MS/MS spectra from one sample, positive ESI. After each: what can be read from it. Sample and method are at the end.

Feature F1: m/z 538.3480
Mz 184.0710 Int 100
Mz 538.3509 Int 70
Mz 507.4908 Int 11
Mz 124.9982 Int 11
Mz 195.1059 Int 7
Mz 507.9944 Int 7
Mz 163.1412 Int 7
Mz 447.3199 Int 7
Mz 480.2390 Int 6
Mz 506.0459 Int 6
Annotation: Ion formula C26H53NO8P+; adduct and structure open. Class: Glycerophospholipids. (p = 0.93). tR 297 s.
Assigned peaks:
124.9982 = C2H6O4P+
184.0710 = C9H12O4+•
447.3199 = C24H48O5P+ (loss of C2H5NO3)
538.3509 = C26H53NO8P+ (precursor)

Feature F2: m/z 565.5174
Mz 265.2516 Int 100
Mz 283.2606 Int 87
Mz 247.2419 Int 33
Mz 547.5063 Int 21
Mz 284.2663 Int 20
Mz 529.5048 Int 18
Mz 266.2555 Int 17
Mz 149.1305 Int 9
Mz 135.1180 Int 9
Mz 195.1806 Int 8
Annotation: Ion formula C36H69O4+; adduct and structure open. (p = 1.00). tR 478 s.
Assigned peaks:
247.2419 = C18H31+
265.2516 = C18H33O+
283.2606 = C18H35O2+
547.5063 = C36H67O3+ (loss of H2O)

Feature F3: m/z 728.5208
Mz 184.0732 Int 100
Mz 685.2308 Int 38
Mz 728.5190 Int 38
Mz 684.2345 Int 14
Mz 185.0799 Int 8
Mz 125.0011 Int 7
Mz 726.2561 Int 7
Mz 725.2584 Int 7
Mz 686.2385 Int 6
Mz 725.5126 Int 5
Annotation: phosphatidylcholine; PC 32:3; C40H74NO8P; [M+H]+. tR 591 s.
Assigned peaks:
184.0732 = C5H15NO4P+
185.0799 = C9H13O4+
728.5190 = C40H75NO8P+ (precursor)

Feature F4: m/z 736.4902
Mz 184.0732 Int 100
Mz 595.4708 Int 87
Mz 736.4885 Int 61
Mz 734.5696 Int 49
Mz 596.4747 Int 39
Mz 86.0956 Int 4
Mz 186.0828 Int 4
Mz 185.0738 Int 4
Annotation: Ion formula C41H71NO8P+; adduct and structure open. Class: Glycerophospholipids. (p = 0.99). tR 598 s.
Assigned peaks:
86.0956 = C5H12N+
184.0732 = C5H15NO4P+
595.4708 = C39H63O4+ (loss of C2H8NO4P)
736.4885 = C41H71NO8P+ (precursor)

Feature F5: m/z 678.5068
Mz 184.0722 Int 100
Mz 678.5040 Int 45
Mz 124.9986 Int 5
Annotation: Ion C36H73NO8P+, likely [M+H]+ of C36H72NO8P; structure open. Class: Glycerophospholipids. (p = 1.00). tR 599 s.
Assigned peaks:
124.9986 = C2H6O4P+
184.0722 = C5H15NO4P+
678.5040 = C36H73NO8P+ (precursor)

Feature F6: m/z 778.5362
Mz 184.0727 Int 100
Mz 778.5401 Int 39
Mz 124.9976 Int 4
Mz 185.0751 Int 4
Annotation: phosphatidylcholine; PC 36:6; C44H76NO8P; [M+H]+. tR 600 s.
Assigned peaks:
184.0727 = C5H15NO4P+
778.5401 = C44H77NO8P+ (precursor)

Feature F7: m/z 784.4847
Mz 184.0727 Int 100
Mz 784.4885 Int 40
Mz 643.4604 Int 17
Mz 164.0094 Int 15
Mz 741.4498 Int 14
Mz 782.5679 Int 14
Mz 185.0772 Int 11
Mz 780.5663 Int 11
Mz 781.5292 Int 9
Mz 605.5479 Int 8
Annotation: Ion formula C43H72NNaO8P+; adduct and structure open. Class: Glycerophospholipids. Another ion of the same compound would help confirm this. (p = 0.97). tR 607 s.

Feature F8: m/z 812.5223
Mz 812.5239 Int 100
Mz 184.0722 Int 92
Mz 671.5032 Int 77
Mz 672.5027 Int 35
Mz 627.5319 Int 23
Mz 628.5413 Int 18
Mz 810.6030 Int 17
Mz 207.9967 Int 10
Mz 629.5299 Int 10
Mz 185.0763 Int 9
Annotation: Ion formula C47H75NO8P+; adduct and structure open. Class: Glycerophospholipids. (p = 0.96). tR 608 s.
Assigned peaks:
184.0722 = C5H15NO4P+
627.5319 = C41H71O4+ (loss of C6H4NO4P)
628.5413 = C44H70NO+ (loss of C3H5O7P)
671.5032 = C45H67O4+ (loss of C2H8NO4P)
812.5239 = C47H75NO8P+ (precursor)

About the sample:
Source: Mus musculus
Acquired on: maXis
Health: autism spectrum disorder model
Study: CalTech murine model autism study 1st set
